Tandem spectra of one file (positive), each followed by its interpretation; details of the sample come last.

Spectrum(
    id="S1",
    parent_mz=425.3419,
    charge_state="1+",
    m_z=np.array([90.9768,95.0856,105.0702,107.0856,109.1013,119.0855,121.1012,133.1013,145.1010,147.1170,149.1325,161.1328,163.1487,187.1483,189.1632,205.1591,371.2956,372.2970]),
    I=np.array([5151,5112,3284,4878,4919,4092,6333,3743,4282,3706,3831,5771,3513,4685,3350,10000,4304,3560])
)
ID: Ion formula C29H45O2+; adduct and structure open. Estimated probability 1.00. Retention time: 402 s.

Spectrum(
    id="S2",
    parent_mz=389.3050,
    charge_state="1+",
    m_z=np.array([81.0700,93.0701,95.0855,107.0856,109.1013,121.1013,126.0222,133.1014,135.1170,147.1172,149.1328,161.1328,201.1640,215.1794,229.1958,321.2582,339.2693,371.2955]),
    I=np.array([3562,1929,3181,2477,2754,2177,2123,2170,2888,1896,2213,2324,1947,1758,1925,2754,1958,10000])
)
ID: Ion formula C25H41O3+; adduct and structure open. Likely class: Steroids and steroid derivatives. Estimated probability 1.00. Retention time: 402 s.

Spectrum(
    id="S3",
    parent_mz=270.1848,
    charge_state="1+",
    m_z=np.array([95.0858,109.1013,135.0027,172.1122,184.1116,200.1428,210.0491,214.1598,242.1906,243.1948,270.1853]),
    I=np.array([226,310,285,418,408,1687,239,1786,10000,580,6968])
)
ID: Ion C18H24NO+, likely [M+H]+ of C18H23NO; structure open. Estimated probability 0.81. Retention time: 403 s.

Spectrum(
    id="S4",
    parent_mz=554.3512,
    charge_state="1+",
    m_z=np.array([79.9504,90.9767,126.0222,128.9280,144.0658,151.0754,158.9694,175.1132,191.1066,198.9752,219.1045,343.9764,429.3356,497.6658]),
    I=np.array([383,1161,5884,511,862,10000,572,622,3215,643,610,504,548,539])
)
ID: Fragment formulas: 429.3356 C28H45O3+, 191.1066 C12H15O2+, 151.0754 C9H11O2+, 144.0658 C6H10NO3+, 126.0222 C2H8NO3S+. Ion C30H52NO6S+, likely [M+H]+ of C30H51NO6S; structure open. Likely class: Prenol lipids. Estimated probability 0.94. Retention time: 403 s.
Possible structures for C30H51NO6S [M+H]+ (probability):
  Cc1c(O)cc2c(c1C)OC(C)(CCCC(C)CCCC(C)CCCC(C)C(=O)NCCS(=O)(=O)O)CC2 (in silico): 0.21
  other: 0.79

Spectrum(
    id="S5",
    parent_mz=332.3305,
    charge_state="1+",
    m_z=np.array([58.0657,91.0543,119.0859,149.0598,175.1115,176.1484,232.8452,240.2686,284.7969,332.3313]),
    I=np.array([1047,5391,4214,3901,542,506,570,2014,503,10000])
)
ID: Peaks explained: 240.2686 C16H34N+, 119.0859 C9H11+, 91.0543 C7H7+. [M]+ of C23H42N: Benzyl-dimethyl-tetradecylammonium, CCCCCCCCCCCCCC[N+](C)(C)Cc1ccccc1, or an isomer much like it. Likely class: Benzene and substituted derivatives. Estimated probability 0.93. Retention time: 409 s.
Possible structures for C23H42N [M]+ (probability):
  Benzyl-dimethyl-tetradecylammonium, CCCCCCCCCCCCCC[N+](C)(C)Cc1ccccc1: 0.45
  other: 0.55

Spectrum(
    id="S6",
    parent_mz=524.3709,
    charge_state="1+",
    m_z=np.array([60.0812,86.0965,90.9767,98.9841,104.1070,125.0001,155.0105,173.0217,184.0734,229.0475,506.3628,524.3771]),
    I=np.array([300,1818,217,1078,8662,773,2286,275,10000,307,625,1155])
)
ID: Fragments are those of a lysophosphatidylcholine. Mass fits LPC 18:0, C26H54NO7P, as [M+H]+. Retention time: 411 s.

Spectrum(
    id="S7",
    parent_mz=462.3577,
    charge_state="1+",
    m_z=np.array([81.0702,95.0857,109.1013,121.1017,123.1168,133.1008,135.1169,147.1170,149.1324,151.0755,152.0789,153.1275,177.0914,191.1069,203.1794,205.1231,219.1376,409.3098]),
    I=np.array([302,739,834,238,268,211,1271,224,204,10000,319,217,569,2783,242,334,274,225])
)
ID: Ion C28H48NO4+, likely [M+NH4]+ of C28H44O4; structure open. Likely class: Prenol lipids. Estimated probability 0.97. Retention time: 413 s.

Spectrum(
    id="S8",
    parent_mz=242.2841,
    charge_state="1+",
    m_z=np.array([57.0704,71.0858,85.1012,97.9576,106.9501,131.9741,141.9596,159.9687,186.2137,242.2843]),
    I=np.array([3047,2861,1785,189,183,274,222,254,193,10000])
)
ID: Peaks explained: 71.0858 C5H11+, 57.0704 C4H9+. Ion formula C16H36N+; adduct and structure open. Likely class: Organonitrogen compounds. Estimated probability 1.00. Retention time: 413 s.

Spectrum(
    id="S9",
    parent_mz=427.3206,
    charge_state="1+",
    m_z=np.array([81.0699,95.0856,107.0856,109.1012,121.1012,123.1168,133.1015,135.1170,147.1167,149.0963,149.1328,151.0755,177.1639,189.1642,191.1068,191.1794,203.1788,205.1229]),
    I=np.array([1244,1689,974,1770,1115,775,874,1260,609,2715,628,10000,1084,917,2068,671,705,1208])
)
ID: Fragments: 151.0755 C9H11O2+, 149.0963 C10H13O+. Ion formula C28H43O3+; adduct and structure open. Likely class: Prenol lipids. Estimated probability 1.00. Retention time: 414 s.
Possible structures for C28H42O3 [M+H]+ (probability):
  13'-Hydroxy-gamma-tocotrienol, CC(=CCCC(C)=CCCC(C)=CCCC1(C)CCc2cc(O)c(C)c(C)c2O1)CO: 0.17
  other: 0.83

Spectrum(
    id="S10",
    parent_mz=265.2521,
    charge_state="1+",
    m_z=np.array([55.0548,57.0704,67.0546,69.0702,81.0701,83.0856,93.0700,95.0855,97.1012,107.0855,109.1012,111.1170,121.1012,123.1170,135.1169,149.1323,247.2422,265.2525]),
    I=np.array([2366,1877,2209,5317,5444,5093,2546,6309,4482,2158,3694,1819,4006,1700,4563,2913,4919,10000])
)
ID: Fragments: 247.2422 C18H31+, 135.1169 C10H15+, 95.0855 C7H11+, 83.0856 C6H11+, 81.0701 C6H9+, 69.0702 C5H9+. Ion formula C18H33O+; adduct and structure open. Likely class: Fatty Acyls. Estimated probability 1.00. Retention time: 415 s.

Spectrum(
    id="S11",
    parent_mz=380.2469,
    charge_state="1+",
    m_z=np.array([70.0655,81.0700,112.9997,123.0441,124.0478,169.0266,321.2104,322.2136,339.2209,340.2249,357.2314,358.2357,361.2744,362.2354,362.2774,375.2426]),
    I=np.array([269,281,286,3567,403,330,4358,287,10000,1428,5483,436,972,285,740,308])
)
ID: Unknown. Retention time: 416 s.

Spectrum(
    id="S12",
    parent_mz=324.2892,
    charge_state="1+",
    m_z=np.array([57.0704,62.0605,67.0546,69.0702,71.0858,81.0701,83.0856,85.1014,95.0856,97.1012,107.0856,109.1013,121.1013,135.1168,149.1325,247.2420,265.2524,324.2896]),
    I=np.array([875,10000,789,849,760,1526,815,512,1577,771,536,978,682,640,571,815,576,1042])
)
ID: [M+H]+ of NAE 18:2, C20H37NO2. Estimated probability 0.94. Retention time: 416 s.

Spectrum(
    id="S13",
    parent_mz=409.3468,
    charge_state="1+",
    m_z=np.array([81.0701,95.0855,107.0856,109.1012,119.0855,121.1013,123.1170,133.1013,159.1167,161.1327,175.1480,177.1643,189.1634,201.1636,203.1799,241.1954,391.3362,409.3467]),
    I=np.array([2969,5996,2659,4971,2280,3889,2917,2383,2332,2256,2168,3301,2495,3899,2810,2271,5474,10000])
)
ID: The ion is best explained as C29H45O+. Retention time: 416 s.

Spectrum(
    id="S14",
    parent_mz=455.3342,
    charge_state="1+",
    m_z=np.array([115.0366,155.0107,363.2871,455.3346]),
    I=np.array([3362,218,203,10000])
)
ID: Ion C24H48NaO6+, likely [M+Na]+ of C24H48O6; structure open. Likely class: Fatty Acyls. Estimated probability 0.99. Retention time: 418 s.

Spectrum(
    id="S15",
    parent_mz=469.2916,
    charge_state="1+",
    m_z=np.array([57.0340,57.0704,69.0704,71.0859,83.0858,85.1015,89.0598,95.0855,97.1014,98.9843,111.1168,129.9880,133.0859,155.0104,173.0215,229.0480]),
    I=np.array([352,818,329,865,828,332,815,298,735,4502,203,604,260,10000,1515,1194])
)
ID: Peaks explained: 155.0104 C3H8O5P+, 98.9843 H4O4P+. [M+H]+ of LPG O-16:1, C22H45O8P. Estimated probability 0.92. Retention time: 424 s.

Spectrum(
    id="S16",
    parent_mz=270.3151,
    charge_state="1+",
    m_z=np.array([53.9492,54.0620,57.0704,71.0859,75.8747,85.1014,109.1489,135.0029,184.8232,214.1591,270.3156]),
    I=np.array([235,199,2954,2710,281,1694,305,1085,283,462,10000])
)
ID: Ion formula C18H40N+; adduct and structure open. Likely class: Organonitrogen compounds. Estimated probability 1.00. Retention time: 429 s.

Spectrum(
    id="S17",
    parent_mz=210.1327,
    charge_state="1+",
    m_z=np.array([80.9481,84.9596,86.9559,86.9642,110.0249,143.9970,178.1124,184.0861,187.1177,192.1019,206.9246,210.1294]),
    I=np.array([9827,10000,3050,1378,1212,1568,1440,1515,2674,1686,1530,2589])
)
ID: Not annotated. Retention time: 430 s.

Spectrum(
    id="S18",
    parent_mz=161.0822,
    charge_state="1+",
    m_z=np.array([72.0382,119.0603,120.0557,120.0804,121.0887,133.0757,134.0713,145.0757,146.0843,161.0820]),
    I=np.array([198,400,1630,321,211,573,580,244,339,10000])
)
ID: Assigned ions: 134.0713 C7H8N3+, 120.0557 C6H6N3+, 119.0603 C7H7N2+. Ion formula C8H9N4+; adduct and structure open. Estimated probability 1.00. Retention time: 431 s.

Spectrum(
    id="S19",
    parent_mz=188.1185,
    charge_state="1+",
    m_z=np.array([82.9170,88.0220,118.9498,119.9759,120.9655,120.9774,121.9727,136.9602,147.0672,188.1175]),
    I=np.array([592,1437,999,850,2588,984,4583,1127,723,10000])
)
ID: Unknown. Retention time: 434 s.

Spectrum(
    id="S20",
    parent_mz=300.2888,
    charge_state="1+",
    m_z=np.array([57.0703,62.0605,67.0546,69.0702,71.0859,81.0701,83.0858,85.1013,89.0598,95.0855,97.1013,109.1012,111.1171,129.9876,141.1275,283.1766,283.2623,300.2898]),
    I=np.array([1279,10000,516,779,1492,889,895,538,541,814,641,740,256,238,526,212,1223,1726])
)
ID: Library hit: Palmitoylethanolamide; C18H37NO2; [M+H]+; C(CCCCCCCCCC)CCCCC(=O)NCCO. Lipid shorthand: NAE 16:0. Chain isomers are possible. (Organic acids and derivatives > Carboximidic acids and derivatives). Retention time: 434 s.

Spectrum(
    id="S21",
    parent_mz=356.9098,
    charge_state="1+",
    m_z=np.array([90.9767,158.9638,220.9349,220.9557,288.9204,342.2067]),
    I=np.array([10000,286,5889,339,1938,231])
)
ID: Unassigned. Retention time: 435 s.

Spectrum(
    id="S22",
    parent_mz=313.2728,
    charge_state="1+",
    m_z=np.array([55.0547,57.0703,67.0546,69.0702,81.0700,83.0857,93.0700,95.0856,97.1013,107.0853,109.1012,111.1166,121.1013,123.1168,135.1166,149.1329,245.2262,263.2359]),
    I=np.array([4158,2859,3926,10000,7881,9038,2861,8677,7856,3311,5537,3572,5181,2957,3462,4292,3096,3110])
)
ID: Ion formula C19H37O3+; adduct and structure open. Likely class: Fatty Acyls. Estimated probability 1.00. Retention time: 443 s.

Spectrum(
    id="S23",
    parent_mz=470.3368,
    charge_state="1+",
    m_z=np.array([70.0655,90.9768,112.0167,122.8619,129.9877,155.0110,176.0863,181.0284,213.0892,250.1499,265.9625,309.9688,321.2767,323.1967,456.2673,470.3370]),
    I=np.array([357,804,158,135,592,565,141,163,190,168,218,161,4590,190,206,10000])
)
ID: Unknown. Retention time: 449 s.

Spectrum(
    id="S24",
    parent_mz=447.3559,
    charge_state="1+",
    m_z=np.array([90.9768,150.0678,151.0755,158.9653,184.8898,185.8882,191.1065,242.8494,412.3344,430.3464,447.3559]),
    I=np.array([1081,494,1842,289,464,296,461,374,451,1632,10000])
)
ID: No confident match or formula. Retention time: 450 s.

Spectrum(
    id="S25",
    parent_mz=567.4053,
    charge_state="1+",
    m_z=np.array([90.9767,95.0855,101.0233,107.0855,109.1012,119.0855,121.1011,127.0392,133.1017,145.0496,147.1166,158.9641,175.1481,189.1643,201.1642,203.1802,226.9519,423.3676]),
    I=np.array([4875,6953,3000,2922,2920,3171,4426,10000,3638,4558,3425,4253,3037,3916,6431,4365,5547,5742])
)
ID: Assigned ions: 127.0392 C6H7O3+, 95.0855 C7H11+. Ion formula C36H55O5+; adduct and structure open. Likely class: Prenol lipids. Estimated probability 0.97. Retention time: 452 s.

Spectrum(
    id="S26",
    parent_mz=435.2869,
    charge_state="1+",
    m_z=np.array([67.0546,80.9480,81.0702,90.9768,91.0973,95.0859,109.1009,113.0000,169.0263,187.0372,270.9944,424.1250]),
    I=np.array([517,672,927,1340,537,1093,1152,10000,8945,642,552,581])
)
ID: Ion C22H44O6P+, likely [M+H]+ of C22H43O6P; structure open. Estimated probability 0.96. Retention time: 454 s.
Possible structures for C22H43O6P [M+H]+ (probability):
  CCCCCCCCC=CCCCCCCC=COCC(O)COP(=O)(O)OC (in silico): 0.15
  other: 0.85

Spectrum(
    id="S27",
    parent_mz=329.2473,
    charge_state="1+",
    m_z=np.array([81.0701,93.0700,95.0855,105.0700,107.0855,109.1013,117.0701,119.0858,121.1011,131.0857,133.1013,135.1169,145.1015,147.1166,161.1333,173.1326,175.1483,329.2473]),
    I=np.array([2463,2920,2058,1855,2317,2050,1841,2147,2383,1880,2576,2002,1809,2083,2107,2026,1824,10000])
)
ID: Fragment formulas: 133.1013 C10H13+, 93.0700 C7H9+. Ion formula C22H33O2+; adduct and structure open. Likely class: Fatty Acyls. Estimated probability 1.00. Retention time: 462 s.

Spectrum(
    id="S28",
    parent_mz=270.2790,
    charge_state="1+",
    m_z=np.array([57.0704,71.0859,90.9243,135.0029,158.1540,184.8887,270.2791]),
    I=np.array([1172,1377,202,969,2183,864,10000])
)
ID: Ion C17H36NO+, likely [M+H]+ of C17H35NO; structure open. Estimated probability 0.97. Retention time: 468 s.
Possible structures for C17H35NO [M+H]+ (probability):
  N-octylnonanamide, CCCCCCCCNC(=O)CCCCCCCC: 0.14
  N,N-bis(2-ethylhexyl)formamide, CCCCC(CC)CN(C=O)CC(CC)CCCC: 0.12
  N,N-dioctylformamide, CCCCCCCCN(C=O)CCCCCCCC: 0.04
  7-methyl-N-octyloctanamide, CCCCCCCCNC(=O)CCCCCC(C)C: 0.04
  other: 0.66

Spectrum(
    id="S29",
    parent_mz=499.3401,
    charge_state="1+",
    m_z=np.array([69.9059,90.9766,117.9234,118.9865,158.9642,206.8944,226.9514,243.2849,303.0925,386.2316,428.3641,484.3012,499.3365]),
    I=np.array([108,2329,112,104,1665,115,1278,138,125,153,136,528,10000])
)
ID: Unassigned. Retention time: 470 s.
